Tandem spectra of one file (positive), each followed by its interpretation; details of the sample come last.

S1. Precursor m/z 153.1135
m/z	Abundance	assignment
110.071	1.00	C5H8N3+ loss of C2H5N
111.079	0.85
112.087	0.46	C5H10N3+ loss of C2H3N
153.113	0.40	C7H13N4+ (precursor)
136.087	0.30	C7H10N3+ loss of NH3
95.060	0.20	C5H7N2+ loss of C2H6N2
70.065	0.14	C4H8N+ loss of C3H5N3
71.060	0.09	C3H7N2+ loss of C4H6N2
85.076	0.08	C4H9N2+ loss of C3H4N2
54.034	0.07	C3H4N+ loss of C4H9N3
68.049	0.07	C4H6N+ loss of C3H7N3
69.044	0.06	C3H5N2+ loss of C4H8N2
83.060	0.05	C4H7N2+ loss of C3H6N2
109.076	0.05	C6H9N2+ loss of CH4N2
Best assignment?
Composition C7H13N4+; not identified further. (p = 1.00). It comes off at 10.9 min.

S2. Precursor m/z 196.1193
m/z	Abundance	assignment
113.082	1.00	C4H9N4+ loss of C4H5NO
155.093	0.49	C6H11N4O+ loss of C2H3N
137.082	0.44	C6H9N4+ loss of C2H5NO
179.093	0.36	C8H11N4O+ loss of NH3
196.119	0.27	C8H14N5O+ (precursor)
71.060	0.21	C3H7N2+
161.082	0.11	C8H9N4+ loss of H2O + NH3
96.055	0.07	C4H6N3+
155.112	0.06
95.060	0.06	C5H7N2+
178.109	0.06	C8H12N5+ loss of H2O
72.044	0.06	C3H6NO+
154.109	0.05	C6H12N5+ loss of C2H2O
Best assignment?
Composition C8H14N5O+; not identified further. (p = 0.99). It comes off at 11.0 min.

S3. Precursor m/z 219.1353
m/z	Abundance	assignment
178.109	1.00	C8H12N5+ loss of C2H3N
137.082	0.46	C6H9N4+ loss of C4H6N2
161.082	0.34	C8H9N4+ loss of C2H6N2
219.135	0.24	C10H15N6+ (precursor)
202.109	0.10	C10H12N5+ loss of NH3
95.060	0.06	C5H7N2+
69.045	0.06	C3H5N2+
179.093	0.05
96.055	0.05	C4H6N3+
82.945	0.05
110.071	0.04	C5H8N3+
120.056	0.04	C6H6N3+ loss of C4H9N3
What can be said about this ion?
Composition C10H15N6+; not identified further. (p = 1.00). It comes off at 11.0 min.

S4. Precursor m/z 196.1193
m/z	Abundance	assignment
113.082	1.00	C4H9N4+ loss of C4H5NO
155.093	0.46	C6H11N4O+ loss of C2H3N
137.082	0.46	C6H9N4+ loss of C2H5NO
179.092	0.39	C8H11N4O+ loss of NH3
196.119	0.26	C8H14N5O+ (precursor)
71.060	0.19	C3H7N2+
161.082	0.14	C8H9N4+ loss of H2O + NH3
178.108	0.07	C8H12N5+ loss of H2O
95.060	0.06	C5H7N2+
96.055	0.06	C4H6N3+
72.044	0.06	C3H6NO+
154.109	0.06	C6H12N5+ loss of C2H2O
112.087	0.03
114.085	0.03
Which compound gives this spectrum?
Composition C8H14N5O+; not identified further. (p = 0.99). It comes off at 10.9 min.

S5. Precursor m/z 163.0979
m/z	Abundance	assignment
123.066	1.00	C5H7N4+ loss of C3H4
122.071	0.97	C6H8N3+ loss of C2H3N
106.052	0.82	C6H6N2+•
82.040	0.71	C3H4N3+ loss of C5H7N
54.034	0.56	C3H4N+
123.074	0.53
81.044	0.53	C4H5N2+ loss of C4H6N2
123.079	0.42	C6H9N3+•
55.029	0.36	C2H3N2+
147.079	0.36	C8H9N3+•
82.052	0.29
96.055	0.29	C4H6N3+ loss of C4H5N
65.026	0.27	C4H3N+•
141.085	0.24
What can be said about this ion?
Composition C8H11N4+; not identified further. (p = 0.96). It comes off at 11.0 min.

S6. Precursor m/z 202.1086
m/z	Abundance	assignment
161.082	1.00	C8H9N4+ loss of C2H3N
179.093	0.32
120.056	0.26	C6H6N3+ loss of C4H6N2
202.109	0.26	C10H12N5+ (precursor)
93.045	0.11	C5H5N2+
79.029	0.08	C4H3N2+
121.063	0.07
134.071	0.06	C7H8N3+ loss of C3H4N2
68.049	0.05	C4H6N+
96.044	0.03
119.060	0.03
Annotation?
Composition C10H12N5+; not identified further. (p = 1.00). It comes off at 10.9 min.

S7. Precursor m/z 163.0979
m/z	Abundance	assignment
122.071	1.00	C6H8N3+ loss of C2H3N
54.034	0.72	C3H4N+
163.098	0.58	C8H11N4+ (precursor)
140.082	0.53
81.045	0.49	C4H5N2+ loss of C4H6N2
82.052	0.21
136.087	0.15	C7H10N3+ loss of HCN
123.079	0.12	C6H9N3+•
95.060	0.12	C5H7N2+ loss of C3H4N2
97.076	0.08	C5H9N2+ loss of C3H2N2
What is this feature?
Composition C8H11N4+; not identified further. (p = 1.00). It comes off at 10.8 min.

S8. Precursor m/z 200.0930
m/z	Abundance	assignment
66.034	1.00	C4H4N+
136.050	0.79
118.040	0.63	C6H4N3+ loss of C4H6N2
159.066	0.59	C8H7N4+ loss of C2H3N
200.093	0.27	C10H10N5+ (precursor)
160.074	0.25	C8H8N4+•
109.039	0.13
133.063	0.12	C7H7N3+•
56.049	0.08	C3H6N+
132.055	0.07	C7H6N3+ loss of C3H4N2
77.013	0.05	C4HN2+
177.077	0.04
120.055	0.03
Best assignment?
Composition C10H10N5+; not identified further. (p = 1.00). It comes off at 10.9 min.

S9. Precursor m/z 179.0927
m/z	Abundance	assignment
137.082	1.00	C6H9N4+ loss of C2H2O
95.060	0.39	C5H7N2+ loss of C3H4N2O
179.093	0.19	C8H11N4O+ (precursor)
68.049	0.15	C4H6N+
110.071	0.08	C5H8N3+ loss of C3H3NO
120.055	0.08	C6H6N3+ loss of C2H5NO
69.044	0.07	C3H5N2+
161.082	0.06	C8H9N4+ loss of H2O
96.055	0.06	C4H6N3+ loss of C4H5NO
81.044	0.04	C4H5N2+ loss of C4H6N2O
138.066	0.04
97.039	0.03
122.071	0.03
What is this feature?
Composition C8H11N4O+; not identified further. (p = 1.00). It comes off at 11.0 min.

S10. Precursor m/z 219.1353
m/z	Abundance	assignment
178.109	1.00	C8H12N5+ loss of C2H3N
137.082	0.49	C6H9N4+ loss of C4H6N2
161.082	0.35	C8H9N4+ loss of C2H6N2
219.135	0.21	C10H15N6+ (precursor)
82.945	0.08
96.055	0.07	C4H6N3+
202.109	0.07	C10H12N5+ loss of NH3
69.045	0.06	C3H5N2+
120.055	0.05	C6H6N3+ loss of C4H9N3
179.093	0.05
110.071	0.05	C5H8N3+
95.060	0.05	C5H7N2+
136.087	0.04	C7H10N3+ loss of C3H5N3
Best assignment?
Composition C10H15N6+; not identified further. (p = 1.00). It comes off at 10.9 min.

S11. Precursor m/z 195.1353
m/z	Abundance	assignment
154.109	1.00	C6H12N5+ loss of C2H3N
113.082	0.64	C4H9N4+ loss of C4H6N2
178.108	0.58	C8H12N5+ loss of NH3
71.060	0.49	C3H7N2+
137.082	0.41	C6H9N4+ loss of C2H6N2
161.082	0.39
195.135	0.25	C8H15N6+ (precursor)
96.055	0.07	C4H6N3+ loss of C4H9N3
179.092	0.06
95.060	0.05	C5H7N2+
84.055	0.05	C3H6N3+
110.071	0.04	C5H8N3+ loss of C3H7N3
59.060	0.04
120.055	0.04
What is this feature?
Composition C8H15N6+; not identified further. (p = 0.99). It comes off at 10.9 min.

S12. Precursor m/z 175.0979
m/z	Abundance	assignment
175.098	1.00	C9H11N4+ (precursor)
134.071	0.54	C7H8N3+ loss of C2H3N
135.079	0.37	C7H9N3+•
93.045	0.34	C5H5N2+ loss of C4H6N2
83.060	0.22	C4H7N2+ loss of C5H4N2
107.060	0.14	C6H7N2+ loss of C3H4N2
148.087	0.14	C8H10N3+ loss of HCN
134.067	0.12
107.048	0.10	C5H5N3+•
66.034	0.09	C4H4N+
134.059	0.09	C6H6N4+•
133.051	0.08	C6H5N4+ loss of C3H6
92.037	0.08	C5H4N2+•
94.052	0.07	C5H6N2+•
Best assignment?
Composition C9H11N4+; not identified further. (p = 0.99). It comes off at 11.0 min.

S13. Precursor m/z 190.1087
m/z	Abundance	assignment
149.082	1.00	C7H9N4+ loss of C2H3N
190.108	0.40	C9H12N5+ (precursor)
67.029	0.34	C3H3N2+
132.055	0.28	C7H6N3+ loss of C2H6N2
173.082	0.25	C9H9N4+ loss of NH3
108.055	0.19	C5H6N3+ loss of C4H6N2
80.049	0.13	C5H6N+
91.029	0.10	C5H3N2+ loss of C4H9N3
122.071	0.09	C6H8N3+ loss of C3H4N2
148.087	0.07	C8H10N3+ loss of CH2N2
107.060	0.06	C6H7N2+ loss of C3H5N3
150.090	0.05
169.035	0.05
81.044	0.04	C4H5N2+
What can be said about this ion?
Composition C9H12N5+; not identified further. (p = 0.99). It comes off at 10.9 min.

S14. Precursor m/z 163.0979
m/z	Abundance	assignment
122.071	1.00	C6H8N3+ loss of C2H3N
54.034	0.80	C3H4N+
163.098	0.58	C8H11N4+ (precursor)
81.044	0.57	C4H5N2+ loss of C4H6N2
140.082	0.46
82.052	0.22
136.087	0.17	C7H10N3+ loss of HCN
95.060	0.15	C5H7N2+ loss of C3H4N2
123.079	0.12	C6H9N3+•
97.076	0.08	C5H9N2+ loss of C3H2N2
68.049	0.04
146.071	0.03
121.076	0.03
Which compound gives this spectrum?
Composition C8H11N4+; not identified further. (p = 1.00). It comes off at 11.0 min.

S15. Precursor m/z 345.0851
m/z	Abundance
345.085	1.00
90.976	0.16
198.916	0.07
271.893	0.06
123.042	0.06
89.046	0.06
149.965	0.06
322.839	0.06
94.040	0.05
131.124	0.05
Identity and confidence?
Not annotated. It comes off at 10.8 min.

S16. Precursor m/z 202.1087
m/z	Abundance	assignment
161.082	1.00	C8H9N4+ loss of C2H3N
179.093	0.37
120.056	0.30	C6H6N3+ loss of C4H6N2
202.109	0.29	C10H12N5+ (precursor)
93.045	0.13	C5H5N2+
121.063	0.08
79.029	0.08	C4H3N2+
134.071	0.06	C7H8N3+ loss of C3H4N2
68.049	0.05	C4H6N+
132.056	0.04
119.060	0.04
173.082	0.03
96.044	0.03
Identity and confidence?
Composition C10H12N5+; not identified further. (p = 1.00). It comes off at 10.8 min.

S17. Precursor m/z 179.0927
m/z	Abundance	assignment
137.082	1.00	C6H9N4+ loss of C2H2O
95.060	0.41	C5H7N2+ loss of C3H4N2O
179.093	0.17	C8H11N4O+ (precursor)
68.049	0.15	C4H6N+
110.071	0.09	C5H8N3+ loss of C3H3NO
120.055	0.08	C6H6N3+ loss of C2H5NO
69.045	0.07	C3H5N2+
96.055	0.06	C4H6N3+ loss of C4H5NO
161.082	0.06	C8H9N4+ loss of H2O
138.066	0.03
81.045	0.03
97.039	0.03
122.071	0.03
Annotation?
Composition C8H11N4O+; not identified further. (p = 1.00). It comes off at 10.9 min.

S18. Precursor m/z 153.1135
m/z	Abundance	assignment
110.071	1.00	C5H8N3+ loss of C2H5N
111.079	0.85
112.087	0.48	C5H10N3+ loss of C2H3N
153.113	0.42	C7H13N4+ (precursor)
136.087	0.31	C7H10N3+ loss of NH3
95.060	0.21	C5H7N2+ loss of C2H6N2
70.065	0.17	C4H8N+ loss of C3H5N3
111.091	0.12	C6H11N2+ loss of CH2N2
85.076	0.10	C4H9N2+ loss of C3H4N2
71.060	0.09	C3H7N2+ loss of C4H6N2
54.034	0.08	C3H4N+ loss of C4H9N3
69.045	0.07	C3H5N2+ loss of C4H8N2
68.049	0.07	C4H6N+ loss of C3H7N3
83.060	0.05	C4H7N2+ loss of C3H6N2
Identity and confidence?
Composition C7H13N4+; not identified further. (p = 1.00). It comes off at 10.8 min.

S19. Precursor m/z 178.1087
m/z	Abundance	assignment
137.082	1.00	C6H9N4+ loss of C2H3N
161.082	0.81	C8H9N4+ loss of NH3
178.108	0.69	C8H12N5+ (precursor)
96.055	0.52	C4H6N3+ loss of C4H6N2
95.060	0.39	C5H7N2+ loss of C3H5N3
120.055	0.34	C6H6N3+ loss of C2H6N2
110.071	0.25	C5H8N3+ loss of C3H4N2
68.049	0.22	C4H6N+
69.045	0.20	C3H5N2+
136.087	0.20	C7H10N3+ loss of CH2N2
59.060	0.17	C2H7N2+
124.087	0.14	C6H10N3+ loss of C2H2N2
93.044	0.13	C5H5N2+ loss of C3H7N3
121.063	0.11	C6H7N3+•
Identity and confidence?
Composition C8H12N5+; not identified further. (p = 1.00). It comes off at 10.9 min.

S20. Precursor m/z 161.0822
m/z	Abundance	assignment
161.082	1.00	C8H9N4+ (precursor)
120.055	0.82	C6H6N3+ loss of C2H3N
121.063	0.75	C6H7N3+•
93.045	0.38	C5H5N2+ loss of C3H4N2
79.029	0.36	C4H3N2+ loss of C4H6N2
134.071	0.23	C7H8N3+ loss of HCN
138.066	0.14
68.049	0.12	C4H6N+ loss of C4H3N3
67.029	0.10	C3H3N2+ loss of C5H6N2
96.044	0.08
81.044	0.07	C4H5N2+ loss of C4H4N2
119.060	0.07	C7H7N2+ loss of CH2N2
54.034	0.07	C3H4N+
66.034	0.06	C4H4N+ loss of C4H5N3
What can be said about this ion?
Composition C8H9N4+; not identified further. (p = 1.00). It comes off at 10.8 min.

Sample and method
Acquired on: Orbitrap Fusion Lumos
Study design: Interlaboratory comparison of LC-MS analysis of marine dissolved organic matter and algal (Synechococcus) extracts. Samples are algal extract (A), marine DOM matrix (M) and mixtures of the two at different ratios, run in replicates alongside blanks and a QC mix.
Run type: blank
Method: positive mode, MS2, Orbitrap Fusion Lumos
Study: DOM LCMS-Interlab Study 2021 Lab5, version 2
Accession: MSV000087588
